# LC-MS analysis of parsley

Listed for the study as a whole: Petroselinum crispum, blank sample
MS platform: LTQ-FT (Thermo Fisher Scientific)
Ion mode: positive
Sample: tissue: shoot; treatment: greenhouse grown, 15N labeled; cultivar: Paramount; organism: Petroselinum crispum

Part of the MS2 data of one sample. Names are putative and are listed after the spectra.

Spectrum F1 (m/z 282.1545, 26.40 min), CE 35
163.0603 = 3%
229.1071 = 100% C11H17O5+ (loss of 2 H2O + NH3)
247.1179 = 15% C11H19O6+ (loss of H2O + NH3)
Spectrum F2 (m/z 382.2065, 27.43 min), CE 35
124.1105 = 5%
124.1295 = 5%
134.9591 = 7%
134.9671 = 7%
135.0159 = 5%
141.1498 = 6%
149.0246 = 5%
149.0962 = 33% C10H13O+
167.1068 = 63% C10H15O2+
189.2319 = 5%
233.0472 = 6%
233.0734 = 9%
233.0860 = 6%
254.1310 = 6%
277.9915 = 9%
287.2440 = 5%
293.1387 = 100% C16H21O5+ (loss of H11NO4)
311.1497 = 24% C16H23O6+ (loss of H9NO3)
329.1591 = 25% C16H25O7+ (loss of 2 H2O + NH3)
334.8553 = 12%
346.9053 = 6%
347.1710 = 45% C16H27O8+ (loss of H2O + NH3)
Spectrum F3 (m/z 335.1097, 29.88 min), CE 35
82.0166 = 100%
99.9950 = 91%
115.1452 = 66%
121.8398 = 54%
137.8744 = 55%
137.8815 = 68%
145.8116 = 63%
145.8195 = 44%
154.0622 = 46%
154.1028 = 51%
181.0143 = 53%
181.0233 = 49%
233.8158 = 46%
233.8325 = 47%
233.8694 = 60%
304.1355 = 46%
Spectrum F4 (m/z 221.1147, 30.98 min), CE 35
91.0520 = 6%
175.1095 = 7% C10H16NaO+ (loss of CH2O2)
185.0938 = 36%
203.1042 = 100% C11H16NaO2+ (loss of H2O)
221.1148 = 10% C11H18NaO3+ precursor
Spectrum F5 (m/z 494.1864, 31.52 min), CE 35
163.0602 = 8% C6H11O5+
205.0862 = 5% C12H13O3+
247.0969 = 4% C14H15O4+
265.1077 = 6% C14H17O5+
285.0612 = 3%
301.1287 = 15% C14H21O7+
303.0715 = 6% C12H15O9+
321.0821 = 100% C12H17O10+
322.0857 = 12%
339.0927 = 61% C12H19O11+
340.0960 = 5%
356.1194 = 4% C12H22NO11+
Spectrum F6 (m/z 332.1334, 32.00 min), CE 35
170.0813 = 17% C8H12NO3+
180.0869 = 58% C6H14NO5+
219.0652 = 100% C12H11O4+
261.0759 = 51% C14H13O5+ (loss of H9NO3)
279.0866 = 59% C14H15O6+ (loss of 2 H2O + NH3)
297.0946 = 4%
Spectrum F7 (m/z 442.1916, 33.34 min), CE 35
321.0817 = 62%
339.0922 = 100% C12H19O11+
Spectrum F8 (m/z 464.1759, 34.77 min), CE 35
163.0598 = 10% C6H11O5+
285.0602 = 3%
303.0707 = 6% C12H15O9+
321.0811 = 100% C12H17O10+
322.0846 = 16%
339.0916 = 59% C12H19O11+
340.0950 = 6%
356.1183 = 3%
Spectrum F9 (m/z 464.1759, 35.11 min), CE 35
303.0711 = 5% C12H15O9+
321.0819 = 100% C12H17O10+
339.0925 = 87% C12H19O11+
356.1193 = 4% C12H22NO11+
Spectrum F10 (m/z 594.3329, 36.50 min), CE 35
415.2544 = 100% C18H39O10+
Spectrum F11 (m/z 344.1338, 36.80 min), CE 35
147.0440 = 82% C9H7O2+
148.0473 = 5%
165.0546 = 100% C9H9O3+
166.0579 = 6%
180.0866 = 20% C6H14NO5+
182.0811 = 14% C9H12NO3+
309.0967 = 21% C15H17O7+ (loss of H2O + NH3)
310.1003 = 3%
327.2016 = 4%
Spectrum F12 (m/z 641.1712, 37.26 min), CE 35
317.0664 = 27% C16H13O7+
318.0699 = 5%
479.1198 = 100% C22H23O12+
480.1235 = 32%

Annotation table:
F1 (282.1545): Likely formula C11H20O7 ([M+NH4]+, ion C11H24NO7+).
F2 (382.2065): Likely formula C16H28O9 ([M+NH4]+, ion C16H32NO9+). Estimated probability 0.91.
F3 (335.1097): No confident match or formula.
F4 (221.1147): Ion formula C11H18NaO3+; adduct and structure open. Estimated probability 0.90.
F5 (494.1864): Likely formula C20H28O13 ([M+NH4]+, ion C20H32NO13+). Class: Organooxygen compounds. Estimated probability 0.99.
F6 (332.1334): Ion formula C14H22NO8+; adduct and structure open.
F7 (442.1916): Likely formula C17H28O12 ([M+NH4]+, ion C17H32NO12+).
F8 (464.1759): Likely formula C19H26O12 ([M+NH4]+, ion C19H30NO12+). Class: Organooxygen compounds. Estimated probability 0.99.
F9 (464.1759): Likely formula C19H26O12 ([M+NH4]+, ion C19H30NO12+). Class: Organooxygen compounds.
F10 (594.3329): Formula C24H48O15 ([M+NH4]+), rings plus double bonds: 1. No structure assigned.
F11 (344.1338): Ion formula C15H22NO8+; adduct and structure open. Class: Organooxygen compounds. Estimated probability 1.00.
F12 (641.1712): Putatively Isorhamnetin-3,7-di-O-glucoside (C28H32O17, [M+H]+): COc1cc(-c2oc3cc(OC4OC(CO)C(O)C(O)C4O)cc(O)c3c(=O)c2OC2OC(CO)C(O)C(O)C2O)ccc1O Stereochemistry is not determined. Belongs to Phenylpropanoids and polyketides / Flavonoids.
